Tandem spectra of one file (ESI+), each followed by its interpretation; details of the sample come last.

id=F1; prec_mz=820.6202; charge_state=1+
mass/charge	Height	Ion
184.073	999	C5H15NO4P+
-> Lipid: PC O-40:6 (C48H86NO7P, [M+H]+). Only the total of carbons and double bonds is known.

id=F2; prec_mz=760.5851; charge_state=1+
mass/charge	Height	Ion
184.073	999	C5H15NO4P+
-> C42H83NO8P+; most likely C42H82NO8P as [M+H]+. No structure assigned. Likely class: Glycerophospholipids. Confidence 0.94.

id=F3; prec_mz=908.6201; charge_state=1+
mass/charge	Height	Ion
631.566	999	C41H75O4+
-> Fragments are those of a phosphatidylinositol. Mass fits PI 38:2, C47H87O13P, as [M+NH4]+.

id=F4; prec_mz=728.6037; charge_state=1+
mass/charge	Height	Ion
264.268	999	C18H34N+
282.278	101	C18H36NO+
364.295	49
530.533	46
548.541	204	C36H70NO2+
710.593	88	C42H80NO7+ loss of H2O
-> HexCer 18:1;O2/18:0, C42H81NO8, [M+H]+; hexosylceramide by its class-specific fragments.

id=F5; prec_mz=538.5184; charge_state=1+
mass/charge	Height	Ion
252.269	96	C17H34N+
264.269	999	C18H34N+
282.279	139	C18H36NO+
520.510	72	C34H66NO2+ loss of H2O
-> [M+H]+ of Cer 18:1;O2/16:0, C34H67NO3 (rule-based lipid annotation). Double-bond positions are not determined.

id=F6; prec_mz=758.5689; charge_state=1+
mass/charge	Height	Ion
184.073	999	C5H15NO4P+
603.534	226	C39H71O4+
-> Level 3: PC 34:2 | C42H80NO8P | [M+H]+.

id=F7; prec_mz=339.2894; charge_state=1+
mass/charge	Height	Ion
57.070	212	C4H9+
69.070	235	C5H9+
81.070	126	C6H9+
83.086	341	C6H11+
97.101	232	C7H13+
109.101	215	C8H13+
121.101	106	C9H13+
304.308	332
322.319	128
339.290	999	precursor
-> Composition C21H39O3+; not identified further. May be an in-source fragment. Confidence 1.00.

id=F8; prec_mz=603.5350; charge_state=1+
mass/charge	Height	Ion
69.070	163	C5H9+
81.070	194	C6H9+
83.086	164	C6H11+
95.086	208	C7H11+
97.101	154	C7H13+
109.101	130	C8H13+
121.101	165	C9H13+
135.117	155	C10H15+
265.253	228	C18H33O+
603.535	999	precursor
-> Composition C39H71O4+; not identified further. Confidence 1.00.

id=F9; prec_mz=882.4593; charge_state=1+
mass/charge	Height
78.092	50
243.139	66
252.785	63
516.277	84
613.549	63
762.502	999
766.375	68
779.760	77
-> Unknown.

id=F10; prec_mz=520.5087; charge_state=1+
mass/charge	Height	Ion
252.269	100	C17H34N+
264.269	999	C18H34N+
282.279	133	C18H36NO+
520.510	65	precursor
-> Level 3: Cer 18:1;O2/16:0 | C34H67NO3 | [M+H-H2O]+.

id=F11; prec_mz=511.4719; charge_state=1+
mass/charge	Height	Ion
57.070	962	C4H9+
71.086	999	C5H11+
85.101	932	C6H13+
99.117	253	C7H15+
101.060	263	C5H9O2+
111.044	536	C6H7O2+
113.133	103	C8H17+
129.055	989	C6H9O3+
147.066	96	C6H11O4+
311.259	95	C19H35O3+
-> Composition C32H63O4+; not identified further. Confidence 0.98.

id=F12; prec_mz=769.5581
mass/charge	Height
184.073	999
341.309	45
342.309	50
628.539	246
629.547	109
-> Unassigned.

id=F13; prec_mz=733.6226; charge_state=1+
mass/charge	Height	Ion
184.073	999	C5H15NO4P+
-> C41H86N2O6P+; most likely C41H85N2O6P as [M+H]+. No structure assigned. Confidence 1.00.

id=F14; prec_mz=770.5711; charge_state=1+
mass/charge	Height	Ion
184.073	999	C5H15NO4P+
629.549	54	C41H73O4+
-> Composition C43H81NO8P+; not identified further. Likely class: Glycerophospholipids. Confidence 0.99.

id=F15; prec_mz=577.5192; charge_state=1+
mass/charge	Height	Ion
57.070	172	C4H9+
69.070	91	C5H9+
71.086	114	C5H11+
81.070	147	C6H9+
83.086	165	C6H11+
95.086	237	C7H11+
97.101	120	C7H13+
109.101	173	C8H13+
135.117	82	C10H15+
577.520	999	precursor
-> Composition C37H69O4+; not identified further. Confidence 1.00.

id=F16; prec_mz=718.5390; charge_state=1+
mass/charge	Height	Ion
95.086	43	C7H11+
577.519	999	C37H69O4+
-> [M+H]+ of PE 34:1, C39H76NO8P (rule-based lipid annotation).

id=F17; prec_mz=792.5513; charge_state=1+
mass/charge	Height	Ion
120.966	409
130.159	141	C8H20N+
146.982	115	C2H5NaO4P+
164.009	999	C2H8NNaO4P+
185.077	124
351.204	109	C19H29NO5+•
625.879	116
629.543	166
651.530	879	C41H72NaO4+
749.503	242
-> C43H80NNaO8P+; most likely C43H80NO8P as [M+Na]+. No structure assigned. Confidence 0.94.

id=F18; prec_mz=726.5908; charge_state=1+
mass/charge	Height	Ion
57.070	82	C4H9+
71.085	90	C5H11+
85.101	80	C6H13+
252.269	96	C17H34N+
264.269	999	C18H34N+
348.039	73
357.413	73
534.526	78	C35H68NO2+
546.525	317	C36H68NO2+
585.523	269	C39H69O3+
-> Lipid: HexCer 18:1;O2/18:1 (C42H79NO8, [M+H]+).

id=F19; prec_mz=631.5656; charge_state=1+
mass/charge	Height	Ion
57.070	139	C4H9+
67.055	107	C5H7+
71.086	124	C5H11+
81.070	185	C6H9+
83.086	116	C6H11+
95.086	247	C7H11+
97.101	120	C7H13+
109.101	172	C8H13+
123.117	111	C9H15+
631.566	999	precursor
-> Composition C41H75O4+; not identified further. Confidence 0.95.

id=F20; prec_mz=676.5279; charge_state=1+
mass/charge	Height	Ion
285.243	118	C17H33O3+
313.274	999	C19H37O3+
364.262	170
-> C37H75NO7P+; most likely C37H74NO7P as [M+H]+. No structure assigned. Confidence 0.98.

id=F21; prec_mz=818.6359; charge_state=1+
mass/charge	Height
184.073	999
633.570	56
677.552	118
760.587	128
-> No annotation.

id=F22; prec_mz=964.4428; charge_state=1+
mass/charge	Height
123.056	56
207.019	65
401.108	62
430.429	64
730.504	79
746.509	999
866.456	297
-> Unassigned.

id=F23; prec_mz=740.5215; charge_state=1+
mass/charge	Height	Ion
64.959	53
120.966	305
164.008	999	C2H8NNaO4P+
253.086	69	C16H13O3+
382.032	86
577.517	334
599.499	719	C37H68NaO4+
697.475	313	C37H71NaO8P+ loss of C2H5N
740.516	439	precursor
-> C39H76NNaO8P+; most likely C39H76NO8P as [M+Na]+. No structure assigned. Likely class: Glycerophospholipids. Confidence 0.92.

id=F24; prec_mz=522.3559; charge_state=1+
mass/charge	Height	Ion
184.073	999	C5H15NO4P+
-> Composition C26H53NO7P+; not identified further. Confidence 1.00.

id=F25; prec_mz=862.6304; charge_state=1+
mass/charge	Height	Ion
184.073	999	C5H15NO4P+
-> Fragments are those of a phosphatidylcholine. Mass fits PC 42:6, C50H88NO8P, as [M+H]+.

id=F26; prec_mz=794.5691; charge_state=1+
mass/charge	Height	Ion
95.086	40	C7H11+
132.138	235	C7H18NO+
184.073	999	C5H15NO4P+
367.320	91	C23H43O3+
653.550	625	C43H73O4+
-> Composition C45H81NO8P+; not identified further. Likely class: Glycerophospholipids. Confidence 0.98.

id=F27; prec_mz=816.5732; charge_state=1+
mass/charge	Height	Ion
81.070	47	C6H9+
95.086	54	C7H11+
293.283	49	C20H37O+
631.567	999	C41H75O4+
-> phosphatidylserine; PS 38:2; C44H82NO10P; [M+H]+.

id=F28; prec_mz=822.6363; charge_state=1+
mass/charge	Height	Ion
184.073	999	C5H15NO4P+
-> [M+H]+ of PC O-40:5, C48H88NO7P (rule-based lipid annotation). Sum composition; the individual chains are not resolved.

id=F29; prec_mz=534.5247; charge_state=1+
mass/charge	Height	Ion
82.952	51
217.987	61
250.252	999	C17H32N+
264.269	932	C18H34N+
268.264	77	C17H34NO+
282.280	107	C18H36NO+
391.421	59
504.512	83
534.531	108	precursor
-> Lipid: Cer 35:1;O2 (C35H69NO3, [M+H-H2O]+).

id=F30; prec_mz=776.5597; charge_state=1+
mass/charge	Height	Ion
184.073	999	C5H15NO4P+
185.077	209
186.078	95
385.274	335	C25H37O3+
392.292	97	C20H43NO4P+
-> Composition C45H79NO7P+; not identified further. Likely class: Glycerophospholipids. Confidence 0.99.

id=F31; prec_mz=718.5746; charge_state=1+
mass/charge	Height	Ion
184.073	999	C5H15NO4P+
577.519	657	C37H69O4+
-> Level 3: PC O-32:1 | C40H80NO7P | [M+H]+. Only the total of carbons and double bonds is known.

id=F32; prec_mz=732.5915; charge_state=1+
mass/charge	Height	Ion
133.086	54
184.073	999	C5H15NO4P+
591.535	274	C38H71O4+
-> Lipid: PC O-33:1 (C41H82NO7P, [M+H]+).

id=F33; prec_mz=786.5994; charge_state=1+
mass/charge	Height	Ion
184.073	999	C5H15NO4P+
-> Composition C44H85NO8P+; not identified further. Confidence 1.00.

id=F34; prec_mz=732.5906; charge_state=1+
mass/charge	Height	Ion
184.073	999	C5H15NO4P+
-> C41H83NO7P+; most likely C41H82NO7P as [M+H]+. No structure assigned. Confidence 0.99.

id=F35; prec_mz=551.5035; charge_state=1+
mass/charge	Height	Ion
57.070	117	C4H9+
71.086	198	C5H11+
76.048	85
85.101	112	C6H13+
95.086	114	C7H11+
123.117	89	C9H15+
551.502	999	precursor
-> Composition C35H67O4+; not identified further. Confidence 1.00.

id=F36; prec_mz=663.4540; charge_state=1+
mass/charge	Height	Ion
439.203	128	C26H32O4P+
495.266	999	C30H40O4P+
551.329	923	C34H48O4P+
607.391	488	C38H56O4P+ loss of C4H8
663.453	97	precursor
-> [M+H]+ of Tris(2,4-di-tert-butylphenyl)phosphate (C42H63O4P); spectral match. CC(C)(C)c1ccc(OP(=O)(Oc2ccc(C(C)(C)C)cc2C(C)(C)C)Oc2ccc(C(C)(C)C)cc2C(C)(C)C)c(C(C)(C)C)c1.

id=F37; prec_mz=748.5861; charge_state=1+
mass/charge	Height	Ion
184.073	999	C5H15NO4P+
-> C41H83NO8P+; most likely C41H82NO8P as [M+H]+. No structure assigned. Confidence 0.98.

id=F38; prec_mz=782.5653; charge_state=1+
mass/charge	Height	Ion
86.096	316	C5H12N+
146.982	999	C2H5NaO4P+
184.073	138
577.519	270
599.501	782
600.505	45
723.494	462	C39H73NaO8P+ loss of C3H9N
782.566	432	precursor
-> Composition C42H82NNaO8P+; not identified further. Likely class: Glycerophospholipids. Confidence 0.97.

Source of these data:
Source: Homo sapiens
Instrument: Thermo Q Exactive Orbitrap
Material: prostate cancer cells
Extract: butanol-methanol 1:1
Strain: 22Rv1
Genotype: wild type control
Run details: chromatography: Reversed phase; Acquity CSH C18 (100 x 2.1mm, 1.7um); condition: 22rv1_CTL
Data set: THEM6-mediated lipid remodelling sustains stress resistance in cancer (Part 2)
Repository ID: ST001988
